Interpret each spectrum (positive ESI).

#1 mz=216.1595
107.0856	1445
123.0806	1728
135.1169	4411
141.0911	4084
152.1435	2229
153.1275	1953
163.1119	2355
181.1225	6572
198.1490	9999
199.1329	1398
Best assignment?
C11H22NO3+; most likely C11H21NO3 as [M+H]+. No structure assigned. Retention 5.9 min.
Peak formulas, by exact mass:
  107.0856 = C8H11+
  123.0806 = C8H11O+ (C3H11NO2 lost)
  135.1169 = C10H15+ (CH7NO3 lost)
  141.0911 = C8H13O2+ (C3H9NO lost)
  152.1435 = C10H18N+ (CH2O2 + H2O lost)
  153.1275 = C10H17O+ (CH5NO2 lost)
  163.1119 = C11H15O+ (2 H2O + NH3 lost)
  181.1225 = C11H17O2+ (H2O + NH3 lost)
  198.1490 = C11H20NO2+ (H2O lost)
  199.1329 = C11H19O3+ (NH3 lost)
Chance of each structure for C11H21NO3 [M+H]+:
  11-amino-11-oxoundecanoic acid, NC(=O)CCCCCCCCCC(=O)O (in silico) 19%
  11-amino-2-oxoundecanoic acid, NCCCCCCCCCC(=O)C(=O)O 3%
  none of these 78%

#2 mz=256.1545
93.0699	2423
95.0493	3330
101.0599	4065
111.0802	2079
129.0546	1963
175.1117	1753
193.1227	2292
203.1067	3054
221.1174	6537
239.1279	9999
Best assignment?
C13H22NO4+; most likely C13H18O4 as [M+NH4]+. No structure assigned. Retention 5.9 min.
Peak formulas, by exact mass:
  93.0699 = C7H9+
  95.0493 = C6H7O+
  101.0599 = C5H9O2+
  111.0802 = C7H11O+
  129.0546 = C6H9O3+
  175.1117 = C12H15O+ (CH7NO3 lost)
  193.1227 = C12H17O2+ (CH5NO2 lost)
  203.1067 = C13H15O2+ (2 H2O + NH3 lost)
  221.1174 = C13H17O3+ (H2O + NH3 lost)
  239.1279 = C13H19O4+ (NH3 lost)

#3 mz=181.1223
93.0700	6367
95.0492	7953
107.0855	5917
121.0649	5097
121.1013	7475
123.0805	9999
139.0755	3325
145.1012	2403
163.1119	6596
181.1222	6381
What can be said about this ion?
The ion is C11H17O2+. Possibly an in-source product of scan 1. Retention 5.9 min.
Peak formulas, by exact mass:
  93.0700 = C7H9+ (C4H8O2 lost)
  95.0492 = C6H7O+ (C5H10O lost)
  107.0855 = C8H11+ (C3H6O2 lost)
  121.0649 = C8H9O+ (C3H8O lost)
  121.1013 = C9H13+ (C2H4O2 lost)
  123.0805 = C8H11O+ (C3H6O lost)
  139.0755 = C8H11O2+ (C3H6 lost)
  145.1012 = C11H13+ (2 H2O lost)
  163.1119 = C11H15O+ (H2O lost)
  181.1222 = C11H17O2+ (precursor)

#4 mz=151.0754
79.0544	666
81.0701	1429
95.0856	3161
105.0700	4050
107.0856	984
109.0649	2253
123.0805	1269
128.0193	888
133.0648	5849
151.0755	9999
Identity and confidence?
The ion is C9H11O2+. Retention 6.0 min.
Peak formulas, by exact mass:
  79.0544 = C6H7+ (C3H4O2 lost)
  81.0701 = C6H9+ (C3H2O2 lost)
  95.0856 = C7H11+ (C2O2 lost)
  105.0700 = C8H9+ (CH2O2 lost)
  107.0856 = C8H11+ (CO2 lost)
  109.0649 = C7H9O+ (C2H2O lost)
  123.0805 = C8H11O+ (CO lost)
  133.0648 = C9H9O+ (H2O lost)
  151.0755 = C9H11O2+ (precursor)

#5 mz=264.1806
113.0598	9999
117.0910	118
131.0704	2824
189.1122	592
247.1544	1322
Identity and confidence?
C12H26NO5+; most likely C12H22O5 as [M+NH4]+. No structure assigned. Retention 6.0 min.
Peak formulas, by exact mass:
  113.0598 = C6H9O2+
  131.0704 = C6H11O3+
  189.1122 = C9H17O4+ (C3H9NO lost)
  247.1544 = C12H23O5+ (NH3 lost)

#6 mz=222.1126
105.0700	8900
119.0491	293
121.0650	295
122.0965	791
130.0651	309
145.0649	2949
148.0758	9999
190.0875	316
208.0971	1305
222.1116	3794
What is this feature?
C12H16NO3+; most likely C12H15NO3 as [M+H]+. No structure assigned. Retention 6.0 min.
Peak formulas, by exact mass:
  105.0700 = C8H9+
  122.0965 = C8H12N+
  145.0649 = C10H9O+ (C2H7NO2 lost)
  148.0758 = C9H10NO+ (C3H6O2 lost)
  208.0971 = C11H14NO3+ (CH2 lost)
  222.1116 = C12H16NO3+ (precursor)
Chance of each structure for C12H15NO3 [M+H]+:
  methyl 3-oxo-3-(2-phenylethylamino)propanoate, COC(=O)CC(=O)NCCc1ccccc1 18%
  O=C(O)CCC(=O)NCCc1ccccc1 4%
  none of these 78%

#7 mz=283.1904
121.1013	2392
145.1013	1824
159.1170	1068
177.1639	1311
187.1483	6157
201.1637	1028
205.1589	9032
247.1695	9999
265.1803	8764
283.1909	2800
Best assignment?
C16H27O4+; most likely C16H26O4 as [M+H]+. No structure assigned. Retention 6.1 min.
Peak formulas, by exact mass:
  121.1013 = C9H13+
  145.1013 = C11H13+
  177.1639 = C13H21+
  187.1483 = C14H19+ (C2H8O4 lost)
  201.1637 = C15H21+ (CH6O4 lost)
  205.1589 = C14H21O+ (C2H6O3 lost)
  247.1695 = C16H23O2+ (2 H2O lost)
  265.1803 = C16H25O3+ (H2O lost)
  283.1909 = C16H27O4+ (precursor)

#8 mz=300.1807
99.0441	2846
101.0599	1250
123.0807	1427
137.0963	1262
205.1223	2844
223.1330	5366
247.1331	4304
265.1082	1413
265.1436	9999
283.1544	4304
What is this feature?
C15H26NO5+; most likely C15H22O5 as [M+NH4]+. No structure assigned. Retention 6.1 min.
Peak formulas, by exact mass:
  99.0441 = C5H7O2+
  101.0599 = C5H9O2+
  123.0807 = C8H11O+
  137.0963 = C9H13O+
  205.1223 = C13H17O2+ (C2H9NO3 lost)
  223.1330 = C13H19O3+ (C2H7NO2 lost)
  247.1331 = C15H19O3+ (2 H2O + NH3 lost)
  265.1436 = C15H21O4+ (H2O + NH3 lost)
  283.1544 = C15H23O5+ (NH3 lost)
Chance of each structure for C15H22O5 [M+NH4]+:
  2,5,8,11,14-Pentadecanepentone, CC(=O)CCC(=O)CCC(=O)CCC(=O)CCC(C)=O 13%
  none of these 87%

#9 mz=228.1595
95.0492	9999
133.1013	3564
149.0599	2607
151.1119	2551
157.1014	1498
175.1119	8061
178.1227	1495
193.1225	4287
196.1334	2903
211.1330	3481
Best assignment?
The ion is C12H22NO3+. Retention 6.1 min.
Peak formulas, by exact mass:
  95.0492 = C6H7O+
  133.1013 = C10H13+ (C2H9NO3 lost)
  151.1119 = C10H15O+ (C2H7NO2 lost)
  157.1014 = C12H13+ (H9NO3 lost)
  175.1119 = C12H15O+ (2 H2O + NH3 lost)
  178.1227 = C11H16NO+ (CH6O2 lost)
  193.1225 = C12H17O2+ (H2O + NH3 lost)
  196.1334 = C11H18NO2+ (CH4O lost)
  211.1330 = C12H19O3+ (NH3 lost)

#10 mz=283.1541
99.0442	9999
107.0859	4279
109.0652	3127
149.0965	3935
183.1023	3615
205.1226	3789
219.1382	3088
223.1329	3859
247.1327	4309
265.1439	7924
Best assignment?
The ion is C15H23O5+. May be an in-source fragment of scan 8. Retention 6.1 min.
Peak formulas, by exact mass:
  99.0442 = C5H7O2+
  107.0859 = C8H11+
  109.0652 = C7H9O+
  149.0965 = C10H13O+
  183.1023 = C10H15O3+
  205.1226 = C13H17O2+ (C2H6O3 lost)
  219.1382 = C14H19O2+ (CH2O2 + H2O lost)
  223.1329 = C13H19O3+ (C2H4O2 lost)
  247.1327 = C15H19O3+ (2 H2O lost)
  265.1439 = C15H21O4+ (H2O lost)

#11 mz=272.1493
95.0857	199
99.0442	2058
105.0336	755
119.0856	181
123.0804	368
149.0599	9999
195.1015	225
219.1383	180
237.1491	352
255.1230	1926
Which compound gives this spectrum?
C13H22NO5+; most likely C13H18O5 as [M+NH4]+. No structure assigned. Retention 6.2 min.
Peak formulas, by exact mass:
  99.0442 = C5H7O2+
  105.0336 = C7H5O+
  149.0599 = C9H9O2+
  255.1230 = C13H19O5+ (NH3 lost)

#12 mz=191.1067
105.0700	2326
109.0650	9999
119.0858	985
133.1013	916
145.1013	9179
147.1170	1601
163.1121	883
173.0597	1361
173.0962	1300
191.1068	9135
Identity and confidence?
The ion is C12H15O2+. Retention 6.2 min.
Peak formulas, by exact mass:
  105.0700 = C8H9+ (C4H6O2 lost)
  109.0650 = C7H9O+ (C5H6O lost)
  119.0858 = C9H11+ (C3H4O2 lost)
  133.1013 = C10H13+ (C2H2O2 lost)
  145.1013 = C11H13+ (CH2O2 lost)
  147.1170 = C11H15+ (CO2 lost)
  163.1121 = C11H15O+ (CO lost)
  173.0962 = C12H13O+ (H2O lost)
  191.1068 = C12H15O2+ (precursor)

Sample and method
Source given for the study: environmental samples
Mass spectrometer: Q Exactive
Material: reef water dissolved organic matter
Setting: coral reef
Project: Moorea2021 Diel PearlJam Recharge
